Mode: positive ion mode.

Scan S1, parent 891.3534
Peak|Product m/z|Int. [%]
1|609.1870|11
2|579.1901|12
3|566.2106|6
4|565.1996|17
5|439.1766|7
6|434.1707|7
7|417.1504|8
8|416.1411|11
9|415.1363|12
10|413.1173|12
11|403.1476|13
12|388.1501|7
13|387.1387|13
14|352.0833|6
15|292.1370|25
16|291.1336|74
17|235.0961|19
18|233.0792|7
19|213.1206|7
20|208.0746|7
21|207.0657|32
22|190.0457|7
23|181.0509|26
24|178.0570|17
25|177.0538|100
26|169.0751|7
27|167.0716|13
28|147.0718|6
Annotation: Unassigned. tR 4.7 min.

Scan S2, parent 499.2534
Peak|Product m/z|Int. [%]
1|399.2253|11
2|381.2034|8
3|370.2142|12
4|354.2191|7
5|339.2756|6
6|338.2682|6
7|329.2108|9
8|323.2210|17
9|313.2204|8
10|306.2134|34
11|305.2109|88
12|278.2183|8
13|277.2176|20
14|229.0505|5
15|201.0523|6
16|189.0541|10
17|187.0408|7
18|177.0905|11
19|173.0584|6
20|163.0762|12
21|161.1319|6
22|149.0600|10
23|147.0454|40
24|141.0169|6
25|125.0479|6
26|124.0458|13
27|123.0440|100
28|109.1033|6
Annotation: Ion C25H39O10+, likely [M+H]+ of C25H38O10; structure open. Confidence 0.91. tR 5.4 min.
Peaks: 123.0440 C7H7O2+; 149.0600 C9H9O2+; 161.1319 C12H17+; 163.0762 C10H11O2+; 177.0905 C11H13O2+; 189.0541 C11H9O3+; 229.0505 C13H9O4+; 277.2176 C18H29O2+; 305.2109 C19H29O3+; 323.2210 C19H31O4+; 329.2108 C21H29O3+; 370.2142 C23H30O4+•; 381.2034 C24H29O4+

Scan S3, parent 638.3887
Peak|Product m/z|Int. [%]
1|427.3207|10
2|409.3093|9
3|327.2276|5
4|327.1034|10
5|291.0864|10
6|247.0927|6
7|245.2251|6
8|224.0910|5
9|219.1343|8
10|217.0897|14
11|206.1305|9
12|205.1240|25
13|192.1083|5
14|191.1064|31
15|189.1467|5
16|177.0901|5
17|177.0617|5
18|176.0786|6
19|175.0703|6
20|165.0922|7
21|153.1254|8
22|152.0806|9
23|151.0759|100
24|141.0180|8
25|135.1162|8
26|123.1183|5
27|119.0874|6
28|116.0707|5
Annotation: Ion C34H56NO10+, likely [M+NH4]+ of C34H52O10; structure open. Confidence 0.94. tR 6.0 min.
Peaks: 135.1162 C10H15+; 141.0180 C6H5O4+; 151.0759 C9H11O2+; 177.0901 C11H13O2+; 191.1064 C12H15O2+; 217.0897 C16H11N+•; 224.0910 C11H14NO4+; 245.2251 C18H29+; 291.0864 C15H15O6+; 409.3093 C28H41O2+; 427.3207 C28H43O3+

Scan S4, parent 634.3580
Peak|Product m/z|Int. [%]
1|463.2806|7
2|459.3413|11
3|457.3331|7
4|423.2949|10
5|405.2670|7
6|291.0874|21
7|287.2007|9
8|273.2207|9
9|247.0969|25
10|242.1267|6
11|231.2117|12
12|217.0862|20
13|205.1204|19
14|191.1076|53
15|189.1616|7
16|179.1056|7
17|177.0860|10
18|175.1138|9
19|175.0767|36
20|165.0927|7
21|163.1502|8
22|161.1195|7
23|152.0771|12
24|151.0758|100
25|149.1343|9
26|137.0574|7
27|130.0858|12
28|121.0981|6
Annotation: Ion C34H52NO10+, likely [M+NH4]+ of C34H48O10; structure open. Confidence 0.93. tR 6.6 min.
Peaks: 151.0758 C9H11O2+; 179.1056 C11H15O2+; 191.1076 C12H15O2+; 217.0862 C13H13O3+; 231.2117 C17H27+; 247.0969 C14H15O4+; 273.2207 C19H29O+; 287.2007 C19H27O2+; 291.0874 C15H15O6+; 423.2949 C21H43O8+

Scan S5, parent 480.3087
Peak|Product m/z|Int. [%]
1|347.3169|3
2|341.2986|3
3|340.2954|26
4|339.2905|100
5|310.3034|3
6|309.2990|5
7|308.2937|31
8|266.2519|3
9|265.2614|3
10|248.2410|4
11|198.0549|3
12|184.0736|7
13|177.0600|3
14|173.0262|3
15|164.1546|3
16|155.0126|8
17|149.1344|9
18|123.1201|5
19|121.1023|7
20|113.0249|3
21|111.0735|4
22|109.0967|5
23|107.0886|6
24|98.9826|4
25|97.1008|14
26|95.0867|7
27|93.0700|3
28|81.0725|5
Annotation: The ion is C23H47NO7P+. Confidence 1.00. tR 6.7 min.
Peaks: 97.1008 C7H13+; 184.0736 C5H15NO4P+; 308.2937 C20H38NO+; 339.2905 C21H39O3+

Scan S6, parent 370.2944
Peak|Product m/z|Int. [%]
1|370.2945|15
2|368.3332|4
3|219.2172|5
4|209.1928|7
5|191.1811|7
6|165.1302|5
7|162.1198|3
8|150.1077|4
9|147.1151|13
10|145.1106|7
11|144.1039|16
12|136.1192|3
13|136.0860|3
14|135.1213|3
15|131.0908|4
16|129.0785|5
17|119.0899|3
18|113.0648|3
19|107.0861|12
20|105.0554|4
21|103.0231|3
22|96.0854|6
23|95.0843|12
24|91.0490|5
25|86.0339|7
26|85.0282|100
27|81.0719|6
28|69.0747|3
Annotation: The ion is C21H40NO4+. Confidence 0.99. tR 6.8 min.
Peaks: 85.0282 C4H5O2+; 105.0554 C4H9O3+; 107.0861 C8H11+; 370.2945 precursor

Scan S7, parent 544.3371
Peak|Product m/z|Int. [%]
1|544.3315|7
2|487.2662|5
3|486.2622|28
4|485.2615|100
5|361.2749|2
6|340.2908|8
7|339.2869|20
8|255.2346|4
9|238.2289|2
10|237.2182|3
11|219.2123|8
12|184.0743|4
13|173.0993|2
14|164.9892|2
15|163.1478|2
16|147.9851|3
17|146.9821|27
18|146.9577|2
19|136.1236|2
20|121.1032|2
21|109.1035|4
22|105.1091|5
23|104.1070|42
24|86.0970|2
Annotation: The ion is C26H52NNaO7P+. Confidence 1.00. tR 6.8 min.
Peaks: 104.1070 C5H14NO+; 146.9821 C2H5NaO4P+; 184.0743 C5H15NO4P+; 339.2869 C19H40NaO3+; 485.2615 C23H43NaO7P+ (loss of C3H9N); 544.3315 precursor

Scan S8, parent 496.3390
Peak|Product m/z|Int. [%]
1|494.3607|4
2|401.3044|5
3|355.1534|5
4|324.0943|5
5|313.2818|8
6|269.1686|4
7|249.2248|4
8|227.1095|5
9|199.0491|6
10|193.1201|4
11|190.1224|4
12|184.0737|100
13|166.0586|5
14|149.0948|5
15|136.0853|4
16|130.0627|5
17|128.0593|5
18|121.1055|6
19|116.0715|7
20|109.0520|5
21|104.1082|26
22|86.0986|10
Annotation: lysophosphatidylcholine; LPC 16:0; C24H50NO7P; [M+H]+. tR 7.3 min.
Peaks: 116.0715 C5H10NO2+; 184.0737 C5H15NO4P+; 190.1224 C12H16NO+

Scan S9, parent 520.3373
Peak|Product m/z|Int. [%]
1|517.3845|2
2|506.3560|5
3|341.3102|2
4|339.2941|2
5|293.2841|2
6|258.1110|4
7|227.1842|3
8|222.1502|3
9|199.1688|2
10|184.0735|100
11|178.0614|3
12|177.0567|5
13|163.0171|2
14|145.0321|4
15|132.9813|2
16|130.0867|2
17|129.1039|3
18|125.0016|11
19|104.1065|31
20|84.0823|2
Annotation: Level 3: LPC 18:2 | C26H50NO7P | [M+H]+. Double-bond position and branching are not determined. tR 7.5 min.
Peaks: 104.1065 C5H14NO+; 184.0735 C5H15NO4P+

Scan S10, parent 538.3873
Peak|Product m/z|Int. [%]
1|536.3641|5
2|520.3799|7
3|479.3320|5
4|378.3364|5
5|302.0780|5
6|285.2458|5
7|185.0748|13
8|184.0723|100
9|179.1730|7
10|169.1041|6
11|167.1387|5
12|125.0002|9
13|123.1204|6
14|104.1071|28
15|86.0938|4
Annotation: Level 3: LPC 19:0 | C27H56NO7P | [M+H]+. tR 7.8 min.
Peaks: 104.1071 C5H14NO+; 125.0002 C2H6O4P+; 184.0723 C5H15NO4P+; 378.3364 C24H44NO2+

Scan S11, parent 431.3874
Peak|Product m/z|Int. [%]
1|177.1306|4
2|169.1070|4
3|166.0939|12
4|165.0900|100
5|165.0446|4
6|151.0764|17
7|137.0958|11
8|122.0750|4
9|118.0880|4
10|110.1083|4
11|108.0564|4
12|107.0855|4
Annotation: Ion C29H51O2+, likely [M+H]+ of C29H50O2; structure open. Confidence 0.96. tR 7.9 min.
Chance of each structure for C29H50O2 [M+H]+: CC1=C(C)C(=O)C(CCC(C)CCCC(C)CCCC(C)CCCC(C)C)=C(C)C1=O, p=0.05; 2-hexadecyl-2,5,7,8-tetramethyl-3,4-dihydrochromen-6-ol, CCCCCCCCCCCCCCCCC1(C)CCc2c(C)c(O)c(C)c(C)c2O1, p=0.04; C=C(c1c(C)c(O)c(C)c(C)c1O)C(C)CCCC(C)CCCC(C)CCCC(C)C, p=0.04; none of these, p=0.87
Peaks: 107.0855 C8H11+; 137.0958 C9H13O+; 165.0900 C10H13O2+

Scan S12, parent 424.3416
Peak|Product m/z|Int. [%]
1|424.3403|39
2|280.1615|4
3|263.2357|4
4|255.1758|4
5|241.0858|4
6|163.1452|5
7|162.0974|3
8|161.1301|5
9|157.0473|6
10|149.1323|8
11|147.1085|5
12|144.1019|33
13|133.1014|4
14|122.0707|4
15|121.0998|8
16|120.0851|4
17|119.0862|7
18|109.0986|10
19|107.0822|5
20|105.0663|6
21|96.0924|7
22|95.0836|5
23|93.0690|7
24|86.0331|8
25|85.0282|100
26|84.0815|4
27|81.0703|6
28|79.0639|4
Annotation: [M+H]+ of CAR 18:2, C25H45NO4 (rule-based lipid annotation). tR 8.0 min.
Peaks: 81.0703 C6H9+; 85.0282 C4H5O2+; 93.0690 C7H9+; 119.0862 C9H11+; 133.1014 C10H13+; 144.1019 C7H14NO2+; 149.1323 C11H17+; 424.3403 precursor

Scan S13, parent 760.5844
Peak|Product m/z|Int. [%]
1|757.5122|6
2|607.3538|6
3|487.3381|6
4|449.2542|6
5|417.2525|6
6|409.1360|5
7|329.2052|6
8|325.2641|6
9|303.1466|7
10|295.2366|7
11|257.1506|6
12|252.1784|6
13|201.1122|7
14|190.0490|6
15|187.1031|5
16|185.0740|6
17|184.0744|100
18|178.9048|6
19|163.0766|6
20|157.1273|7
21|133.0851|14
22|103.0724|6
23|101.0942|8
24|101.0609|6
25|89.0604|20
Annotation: [M+H]+ of PC 34:1, C42H82NO8P (rule-based lipid annotation). Sum composition; the individual chains are not resolved. tR 9.1 min.
Peaks: 184.0744 C12H10NO+; 190.0490 C10H8NO3+; 201.1122 C10H17O4+; 257.1506 C10H26O5P+; 417.2525 C25H38O3P+; 487.3381 C23H52O8P+

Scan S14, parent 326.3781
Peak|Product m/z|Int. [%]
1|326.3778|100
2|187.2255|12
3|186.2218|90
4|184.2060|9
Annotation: The ion is C22H48N+. Confidence 1.00. tR 11.1 min.
Peaks: 184.2060 C12H26N+; 186.2218 C12H28N+; 326.3778 precursor

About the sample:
Source: Mus musculus
Mass spectrometer: maXis
Preparation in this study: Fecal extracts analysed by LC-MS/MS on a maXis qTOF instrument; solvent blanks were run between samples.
Run details: time: 48 hours; material: feces; treatment: antibiotics (ampicillin, vancomycin, neomycin, metronidazole) and bile acid gavage; method: maXis qTOF, LC-MS/MS
Project: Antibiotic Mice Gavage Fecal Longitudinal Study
